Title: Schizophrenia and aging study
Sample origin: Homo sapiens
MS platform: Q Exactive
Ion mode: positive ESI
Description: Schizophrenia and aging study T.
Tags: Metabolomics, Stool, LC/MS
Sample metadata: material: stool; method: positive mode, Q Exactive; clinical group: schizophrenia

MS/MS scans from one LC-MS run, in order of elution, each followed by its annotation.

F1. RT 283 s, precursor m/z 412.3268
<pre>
57.070 (20) <C4H9+>
69.070 (3)
71.086 (23) <C5H11+>
72.089 (1)
73.065 (2)
87.044 (4)
89.060 (100) <C4H9O2+>
90.063 (6)
107.070 (1)
113.133 (1)
117.091 (2)
133.086 (54) <C6H13O3+>
134.089 (3)
151.097 (2)
177.112 (12) <C8H17O4+>
195.123 (3)
221.139 (1)
239.149 (3)
283.175 (28) <C12H27O7+>
284.179 (3)
395.300 (8) <C20H43O7+ (loss of NH3)>
396.304 (2)
</pre>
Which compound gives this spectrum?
Likely formula C20H42O7 ([M+NH4]+, ion C20H46NO7+). (p = 0.98).
Ranked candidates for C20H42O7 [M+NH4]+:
  CCCCCCCCOCCOCCOCCOCCOCCOCCO, p=0.47
  CCCCC(CC)COCCOCCOCCOCCOCCOCCO, p=0.04
  other, p=0.49

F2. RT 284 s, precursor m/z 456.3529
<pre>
57.070 (15) <C4H9+>
58.074 (1)
69.070 (3)
71.086 (24) <C5H11+>
72.089 (2)
73.065 (3)
87.044 (3)
89.060 (100) <C4H9O2+>
90.063 (5)
91.889 (2)
113.133 (1)
117.091 (2)
130.123 (1)
133.086 (54) <C6H13O3+>
134.089 (3)
177.112 (10) <C8H17O4+>
178.116 (2)
221.139 (2)
239.149 (3)
283.175 (2)
327.201 (11) <C14H31O8+>
439.326 (4)
</pre>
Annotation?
Likely formula C22H46O8 ([M+NH4]+, ion C22H50NO8+). (p = 1.00).
Ranked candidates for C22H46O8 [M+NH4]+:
  CCCCCCCCOCCOCCOCCOCCOCCOCCOCCO, p=0.47
  CCCCC(CC)COCCOCCOCCOCCOCCOCCOCCO, p=0.09
  other, p=0.44

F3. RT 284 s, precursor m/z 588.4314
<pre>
57.070 (21) <C4H9+>
69.070 (3)
71.086 (35) <C5H11+>
73.065 (4) <C4H9O+>
83.085 (3)
87.044 (11) <C4H7O2+>
89.060 (100) <C4H9O2+>
90.063 (5)
124.029 (3)
131.071 (5) <C6H11O3+>
133.086 (79) <C6H13O3+>
134.089 (5)
135.102 (3)
177.112 (14) <C8H17O4+>
177.951 (3)
245.211 (4)
356.150 (3)
390.314 (3)
437.289 (3)
459.279 (4)
462.800 (3)
484.439 (3)
</pre>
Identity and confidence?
Likely formula C28H58O11 ([M+NH4]+, ion C28H62NO11+). Class: Organooxygen compounds. (p = 0.97).
Ranked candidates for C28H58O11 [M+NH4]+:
  CCCCCCCCOCCOCCOCCOCCOCCOCCOCCOCCOCCOCCO, p=0.50
  CCCCC(CC)COCCOCCOCCOCCOCCOCCOCCOCCOCCOCCO, p=0.06
  other, p=0.44

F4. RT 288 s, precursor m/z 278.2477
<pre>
64.978 (20)
67.055 (54) <C5H7+>
69.070 (21) <C5H9+>
80.948 (99)
81.070 (100) <C6H9+>
83.086 (18) <C6H11+>
90.977 (33)
93.070 (26) <C7H9+>
95.085 (75) <C7H11+>
107.086 (39) <C8H11+>
109.101 (58) <C8H13+>
121.101 (34) <C9H13+>
123.117 (31) <C9H15+>
135.117 (43) <C10H15+>
147.117 (19) <C11H15+>
149.023 (27)
149.133 (19) <C11H17+>
163.148 (19) <C12H19+>
243.211 (39) <C18H27+ (loss of H2O + NH3)>
261.221 (55) <C18H29O+ (loss of NH3)>
262.224 (17)
278.248 (23) <C18H32NO+ (precursor)>
</pre>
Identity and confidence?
Ion formula C18H32NO+; adduct and structure open. (p = 0.96)

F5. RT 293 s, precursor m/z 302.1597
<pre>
55.055 (16) <C4H7+>
56.050 (16) <C3H6N+>
56.062 (6)
60.045 (7) <C2H6NO+>
81.070 (14) <C6H9+>
82.078 (10)
83.049 (42) <C5H7O+>
83.086 (5) <C6H11+>
84.044 (23) <C4H6NO+>
85.065 (5) <C5H9O+>
86.060 (9) <C4H8NO+>
90.977 (6)
95.085 (7) <C7H11+>
107.086 (11) <C8H11+>
109.101 (5) <C8H13+>
112.088 (6)
115.039 (9) <C5H7O3+>
122.109 (9)
123.117 (100) <C9H15+>
124.120 (10)
125.096 (14) <C8H13O+>
284.294 (7)
</pre>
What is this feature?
Ion formula C14H24NO6+; adduct and structure open. (p = 0.96)

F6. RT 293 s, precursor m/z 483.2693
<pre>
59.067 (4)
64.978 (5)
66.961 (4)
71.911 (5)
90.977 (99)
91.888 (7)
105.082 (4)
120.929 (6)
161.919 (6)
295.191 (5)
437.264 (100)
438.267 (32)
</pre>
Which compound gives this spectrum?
Unassigned.

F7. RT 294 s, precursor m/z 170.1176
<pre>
55.055 (17) <C4H7+>
56.050 (8) <C3H6N+>
56.062 (7)
72.045 (31) <C3H6NO+ (loss of C6H10O)>
83.086 (12) <C6H11+ (loss of C3H5NO2)>
84.044 (8) <C4H6NO+ (loss of C5H10O)>
88.953 (35)
89.071 (48)
93.070 (8) <C7H9+ (loss of C2H7NO2)>
100.112 (100) <C6H14N+ (loss of C3H2O2)>
107.086 (15) <C8H11+ (loss of CH5NO2)>
109.065 (8) <C7H9O+ (loss of C2H7NO)>
109.101 (9) <C8H13+ (loss of CH3NO2)>
111.044 (10) <C6H7O2+ (loss of C3H9N)>
111.080 (22) <C7H11O+ (loss of C2H5NO)>
123.080 (8) <C8H11O+ (loss of CH5NO)>
123.117 (7)
125.096 (9) <C8H13O+ (loss of CH3NO)>
130.967 (10)
148.027 (7)
148.977 (7)
170.117 (8) <C9H16NO2+ (precursor)>
</pre>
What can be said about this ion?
Ion formula C9H16NO2+; adduct and structure open. (p = 0.93)

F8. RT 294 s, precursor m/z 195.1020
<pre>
58.066 (10)
83.930 (17)
89.060 (47)
95.049 (60) <C6H7O+>
102.948 (12)
113.940 (12)
113.964 (31)
119.951 (12)
123.081 (16) <C8H11O+ (loss of C3H4O2)>
125.964 (18)
126.972 (17)
131.951 (36)
131.974 (15)
133.086 (15)
135.044 (20) <C8H7O2+ (loss of C3H8O)>
135.117 (26)
137.096 (15) <C9H13O+ (loss of C2H2O2)>
149.060 (16) <C9H9O2+ (loss of C2H6O)>
149.962 (31)
167.070 (100) <C9H11O3+ (loss of C2H4)>
168.074 (11)
172.978 (19)
</pre>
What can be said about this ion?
Likely formula C11H14O3 ([M+H]+, ion C11H15O3+). (p = 0.97).
Ranked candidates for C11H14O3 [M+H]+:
  Ethyl 4-ethoxybenzoate, CCOC(=O)c1ccc(OCC)cc1, p=0.41
  other, p=0.59

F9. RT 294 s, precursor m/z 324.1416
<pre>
62.982 (6)
81.070 (22) <C6H9+>
91.888 (8)
95.086 (6) <C7H11+>
115.039 (9) <C5H7O3+>
119.050 (7) <C8H7O+>
123.042 (6) <C5H8NaO2+>
123.117 (54) <C9H15+>
137.824 (6)
145.902 (5)
148.054 (6)
155.031 (100) <C5H8NaO4+>
214.814 (6)
221.265 (6)
228.137 (5) <C13H19NNaO+ (loss of CH4O5)>
267.887 (6)
270.987 (6)
277.141 (53)
278.144 (14)
302.988 (6)
322.076 (5)
324.142 (29) <C14H23NNaO6+ (precursor)>
</pre>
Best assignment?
Likely formula C14H23NO6 ([M+Na]+, ion C14H23NNaO6+). (p = 0.93)

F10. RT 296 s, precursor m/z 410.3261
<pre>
81.070 (11) <C6H9+>
84.081 (7)
95.085 (9) <C7H11+>
107.086 (6) <C8H11+>
109.101 (8) <C8H13+>
121.101 (6) <C9H13+>
135.117 (10) <C10H15+>
147.117 (7) <C11H15+>
149.133 (8) <C11H17+>
161.133 (8) <C12H17+>
175.148 (8) <C13H19+>
195.138 (7) <C12H19O2+>
201.164 (5) <C15H21+>
215.179 (10) <C16H23+>
221.154 (7) <C14H21O2+>
229.195 (5)
243.211 (7)
247.169 (9)
321.257 (6) <C24H33+ (loss of H11NO4)>
339.268 (14) <C24H35O+ (loss of H9NO3)>
357.279 (100) <C24H37O2+ (loss of 2 H2O + NH3)>
358.282 (32)
</pre>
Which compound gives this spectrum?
Ion formula C24H44NO4+; adduct and structure open. (p = 1.00)

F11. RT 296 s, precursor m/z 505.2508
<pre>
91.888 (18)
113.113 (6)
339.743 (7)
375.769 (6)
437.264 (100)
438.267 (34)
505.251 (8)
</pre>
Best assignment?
Not annotated.

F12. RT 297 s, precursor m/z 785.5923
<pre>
81.070 (5) <C6H9+>
95.085 (7) <C7H11+>
109.101 (5) <C8H13+>
135.117 (9) <C10H15+>
149.132 (8) <C11H17+>
161.133 (6) <C12H17+>
163.148 (5) <C12H19+>
175.149 (5) <C13H19+>
181.123 (5) <C11H17O2+>
187.148 (4) <C14H19+>
189.164 (4) <C14H21+>
195.138 (5) <C12H19O2+>
215.179 (4) <C16H23+>
221.154 (5) <C14H21O2+>
229.195 (4)
243.211 (7) <C18H27+>
279.247 (4)
339.268 (13) <C24H35O+>
340.273 (5)
357.279 (100) <C24H37O2+>
358.282 (20)
554.646 (5)
</pre>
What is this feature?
Ion formula C48H81O8+; adduct and structure open. (p = 1.00).
Ranked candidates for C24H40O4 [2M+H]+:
  Deoxycholic acid, CC(CCC(=O)O)C1CCC2C3CCC4CC(O)CCC4(C)C3CC(O)C12C, p=0.30
  ChenoDeoxyCholic acid, CC(CCC(=O)O)C1CCC2C3C(O)CC4CC(O)CCC4(C)C3CCC12C, p=0.14
  Hyodeoxycholic acid, CC(CCC(=O)O)C1CCC2C3CC(O)C4CC(O)CCC4(C)C3CCC12C, p=0.07
  1beta,3alpha-Dihydroxy-5beta-cholan-24-oic Acid, CC(CCC(=O)O)C1CCC2C3CCC4CC(O)CC(O)C4(C)C3CCC12C, p=0.04
  CC(CCC(=O)O)C1CCC2C3CCC4CC(O)CCC4(C)C3C(O)CC12C, p=0.04
  other, p=0.41

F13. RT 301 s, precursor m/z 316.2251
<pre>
57.070 (10) <C4H9+>
67.055 (9) <C5H7+>
69.070 (24) <C5H9+>
81.070 (18) <C6H9+>
83.086 (32) <C6H11+>
85.065 (9) <C5H9O+>
90.977 (11)
95.086 (21) <C7H11+>
97.101 (33) <C7H13+>
109.101 (23) <C8H13+>
111.117 (22) <C8H15+>
121.101 (9) <C9H13+>
123.117 (16) <C9H15+>
133.101 (14) <C10H13+>
147.117 (8) <C11H15+>
149.060 (16) <C9H9O2+>
150.063 (10)
169.159 (16) <C11H21O+>
179.143 (9) <C12H19O+>
245.227 (14) <C18H29+ (loss of H2NNaO2)>
263.237 (22) <C18H31O+ (loss of NNaO)>
316.224 (100) <C18H31NNaO2+ (precursor)>
</pre>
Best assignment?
Ion formula C18H31NNaO2+; adduct and structure open. This ion alone may not settle the call. (p = 0.92)

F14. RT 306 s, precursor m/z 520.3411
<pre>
60.081 (4) <C3H10N+>
77.980 (4)
80.938 (3)
86.096 (19) <C5H12N+>
89.968 (4)
100.094 (4)
104.107 (89) <C5H14NO+>
105.110 (8)
107.129 (5)
184.074 (100) <C5H15NO4P+>
185.077 (7)
298.888 (4)
438.387 (4)
460.345 (5)
520.338 (8) <C26H51NO7P+ (precursor)>
</pre>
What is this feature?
Lipid: LPC 18:2 (C26H50NO7P, [M+H]+).

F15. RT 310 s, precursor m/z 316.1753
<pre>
55.055 (25) <C4H7+>
56.050 (26)
59.050 (8) <C3H7O+>
81.070 (22) <C6H9+>
83.049 (39) <C5H7O+>
83.086 (16) <C6H11+>
84.044 (29)
86.060 (17)
90.976 (11)
95.085 (26) <C7H11+>
97.065 (19) <C6H9O+>
97.101 (11) <C7H13+>
99.044 (16) <C5H7O2+>
107.086 (16) <C8H11+>
109.101 (21) <C8H13+>
121.101 (12) <C9H13+>
122.109 (22)
123.080 (13) <C8H11O+>
123.117 (100) <C9H15+>
125.096 (23) <C8H13O+>
129.055 (12) <C6H9O3+>
135.117 (12) <C10H15+>
</pre>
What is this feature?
Ion formula C15H26NO6+; adduct and structure open. (p = 0.98)

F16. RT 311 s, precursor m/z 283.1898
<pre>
57.070 (9) <C4H9+>
69.070 (6) <C5H9+>
80.948 (18)
83.086 (6) <C6H11+>
87.081 (6) <C5H11O+>
91.888 (6)
95.086 (8) <C7H11+>
107.086 (6) <C8H11+>
109.101 (28) <C8H13+>
125.096 (7) <C8H13O+>
135.081 (11) <C9H11O+>
137.096 (12) <C9H13O+>
139.076 (14) <C8H11O2+>
149.132 (14) <C11H17+>
151.148 (11) <C11H19+>
153.091 (5) <C9H13O2+>
167.143 (7) <C11H19O+>
191.143 (6) <C13H19O+ (loss of C3H8O3)>
193.160 (7) <C13H21O+ (loss of C3H6O3)>
195.138 (100) <C12H19O2+ (loss of C4H8O2)>
196.142 (14)
283.191 (17) <C16H27O4+ (precursor)>
</pre>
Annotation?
Likely formula C16H26O4 ([M+H]+, ion C16H27O4+). (p = 0.92)

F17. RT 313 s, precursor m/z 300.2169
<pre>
57.070 (6) <C4H9+>
87.081 (4) <C5H11O+>
89.060 (6)
95.086 (6) <C7H11+>
109.101 (17) <C8H13+>
111.081 (4) <C7H11O+>
123.117 (4)
125.096 (4)
135.081 (11) <C9H11O+>
137.096 (5) <C9H13O+>
139.076 (7) <C8H11O2+>
149.133 (7) <C11H17+>
151.148 (7) <C11H19+>
167.143 (4) <C11H19O+>
175.148 (5) <C13H19+>
191.144 (6) <C13H19O+>
193.159 (8) <C13H21O+>
195.138 (100) <C12H19O2+>
196.142 (17)
237.149 (6) <C14H21O3+ (loss of C2H9NO)>
283.190 (71) <C16H27O4+ (loss of NH3)>
284.194 (15)
</pre>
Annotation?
Ion formula C16H30NO4+; adduct and structure open. (p = 1.00)

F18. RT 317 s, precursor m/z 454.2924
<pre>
57.070 (16) <C4H9+>
58.066 (6) <C3H8N+>
62.060 (25) <C2H8NO+>
71.086 (8) <C5H11+>
81.070 (10) <C6H9+>
86.060 (18) <C4H8NO+>
89.060 (8) <C4H9O2+>
90.894 (6)
95.086 (13) <C7H11+>
108.088 (5)
123.117 (55) <C9H15+>
155.010 (6) <C3H8O5P+>
168.138 (25) <C10H18NO+>
239.968 (5)
282.279 (27) <C18H36NO+>
283.282 (8)
298.007 (7)
313.274 (100) <C19H37O3+>
314.277 (21)
371.106 (5)
393.238 (6)
394.387 (7)
</pre>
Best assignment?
Level 3: LPE 16:0 | C21H44NO7P | [M+H]+.

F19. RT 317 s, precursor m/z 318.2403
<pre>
69.070 (1) <C5H9+>
90.977 (1)
91.888 (1)
95.085 (1) <C7H11+>
97.065 (1) <C6H9O+>
99.044 (1) <C5H7O2+>
109.101 (1) <C8H13+>
113.060 (1) <C6H9O2+>
115.076 (1) <C6H11O2+>
152.922 (1)
159.999 (1)
177.086 (1)
196.941 (1)
318.240 (100) <C18H33NNaO2+ (precursor)>
</pre>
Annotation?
Ion formula C18H33NNaO2+; adduct and structure open. This ion alone may not settle the call. (p = 0.96)

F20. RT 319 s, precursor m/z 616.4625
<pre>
57.070 (16) <C4H9+>
58.074 (1)
71.086 (18) <C5H11+>
73.065 (5) <C4H9O+>
83.086 (2)
85.101 (17) <C6H13+>
86.105 (1)
87.044 (10) <C4H7O2+>
89.060 (100) <C4H9O2+>
90.063 (4)
91.887 (1)
99.117 (2)
117.091 (4) <C6H13O2+>
131.070 (2)
133.086 (48) <C6H13O3+>
134.090 (3)
135.102 (1)
141.164 (2)
175.097 (1)
177.112 (10) <C8H17O4+>
221.138 (2)
459.278 (1)
</pre>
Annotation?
Likely formula C30H62O11 ([M+NH4]+, ion C30H66NO11+). Class: Organooxygen compounds. (p = 0.99).
Ranked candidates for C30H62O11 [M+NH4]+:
  CCCCCCCCCCOCCOCCOCCOCCOCCOCCOCCOCCOCCOCCO, p=0.46
  other, p=0.54

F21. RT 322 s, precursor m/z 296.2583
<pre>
57.070 (100) <C4H9+>
67.055 (36) <C5H7+>
69.070 (21) <C5H9+>
71.086 (69) <C5H11+>
81.070 (80) <C6H9+>
83.086 (14) <C6H11+>
93.070 (18) <C7H9+>
95.085 (46) <C7H11+>
109.101 (36) <C8H13+>
119.086 (16) <C9H11+>
121.101 (42) <C9H13+>
123.117 (33) <C9H15+>
127.112 (34) <C8H15O+>
135.117 (27) <C10H15+>
139.112 (19) <C9H15O+>
141.128 (82) <C9H17O+>
169.122 (18) <C10H17O2+>
183.138 (38) <C11H19O2+>
261.221 (20) <C18H29O+ (loss of H2O + NH3)>
279.232 (81) <C18H31O2+ (loss of NH3)>
280.235 (20)
296.258 (24) <C18H34NO2+ (precursor)>
</pre>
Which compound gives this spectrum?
Ion formula C18H34NO2+; adduct and structure open. (p = 1.00)

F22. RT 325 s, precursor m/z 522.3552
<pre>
60.081 (7) <C3H10N+>
83.086 (4) <C6H11+>
86.096 (22) <C5H12N+>
91.906 (4)
104.107 (100) <C5H14NO+>
160.961 (4)
184.074 (100) <C5H15NO4P+>
185.077 (7)
187.787 (4)
207.035 (4)
245.910 (4)
303.778 (4)
318.209 (9)
339.288 (7)
384.135 (4)
522.357 (6) <C26H53NO7P+ (precursor)>
</pre>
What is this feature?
Fragments are those of a lysophosphatidylcholine. Mass fits LPC 18:1, C26H52NO7P, as [M+H]+.

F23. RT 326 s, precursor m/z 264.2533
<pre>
57.010 (4)
57.070 (30) <C4H9+>
58.074 (5)
71.086 (31) <C5H11+>
85.101 (20) <C6H13+>
89.060 (75)
91.889 (5)
107.070 (100) <C4H11O3+>
108.074 (5)
128.954 (60)
175.098 (5)
203.260 (5)
214.977 (5)
222.177 (5)
247.227 (19) <C14H31O3+ (loss of NH3)>
</pre>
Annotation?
Likely formula C14H30O3 ([M+NH4]+, ion C14H34NO3+). (p = 0.97).
Ranked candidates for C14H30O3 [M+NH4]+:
  2-(2-decoxyethoxy)ethanol, CCCCCCCCCCOCCOCCO, p=0.40
  2-[2-(8-methylnonoxy)ethoxy]ethanol, CC(C)CCCCCCCOCCOCCO, p=0.09
  2-[2-(7-methylnonoxy)ethoxy]ethanol, CCC(C)CCCCCCOCCOCCO, p=0.04
  2-[2-(3-methylnonoxy)ethoxy]ethanol, CCCCCCC(C)CCOCCOCCO, p=0.03
  other, p=0.44

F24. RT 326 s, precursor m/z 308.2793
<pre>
57.070 (20) <C4H9+>
71.086 (23) <C5H11+>
72.089 (1)
83.086 (1)
85.101 (22) <C6H13+>
86.105 (2)
89.060 (100)
90.063 (5)
90.977 (1)
99.117 (1)
107.070 (6) <C4H11O3+>
133.086 (20)
134.089 (1)
151.096 (84) <C6H15O4+>
152.100 (6)
291.253 (7) <C16H35O4+ (loss of NH3)>
292.256 (2)
</pre>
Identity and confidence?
Likely formula C16H34O4 ([M+NH4]+, ion C16H38NO4+). (p = 0.98).
Ranked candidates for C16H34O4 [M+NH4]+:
  2-[2-(2-decoxyethoxy)ethoxy]ethanol, CCCCCCCCCCOCCOCCOCCO, p=0.49
  2-[2-[2-(8-methylnonoxy)ethoxy]ethoxy]ethanol, CC(C)CCCCCCCOCCOCCOCCO, p=0.14
  2-[2-[2-(3-methylnonoxy)ethoxy]ethoxy]ethanol, CCCCCCC(C)CCOCCOCCOCCO, p=0.06
  2-[2-[2-(7-methylnonoxy)ethoxy]ethoxy]ethanol, CCC(C)CCCCCCOCCOCCOCCO, p=0.04
  other, p=0.27

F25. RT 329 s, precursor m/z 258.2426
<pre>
57.070 (17) <C4H9+>
62.060 (9) <C2H8NO+>
71.086 (9) <C5H11+>
72.045 (7) <C3H6NO+>
77.016 (6)
80.948 (6)
95.085 (6) <C7H11+>
97.065 (8) <C6H9O+>
98.920 (4)
121.101 (6) <C9H13+>
131.038 (5)
159.146 (6)
212.238 (6) <C14H30N+ (loss of CH2O2)>
221.149 (6)
230.248 (100) <C14H32NO+ (loss of CO)>
231.251 (17)
240.232 (39) <C15H30NO+ (loss of H2O)>
241.215 (6)
241.235 (9)
258.243 (49) <C15H32NO2+ (precursor)>
</pre>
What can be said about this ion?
Likely formula C15H31NO2 ([M+H]+, ion C15H32NO2+). (p = 0.90).
Ranked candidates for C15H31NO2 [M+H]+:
  CCCCCCCCCCCCN(C=O)CCO (in silico), p=0.20
  other, p=0.80
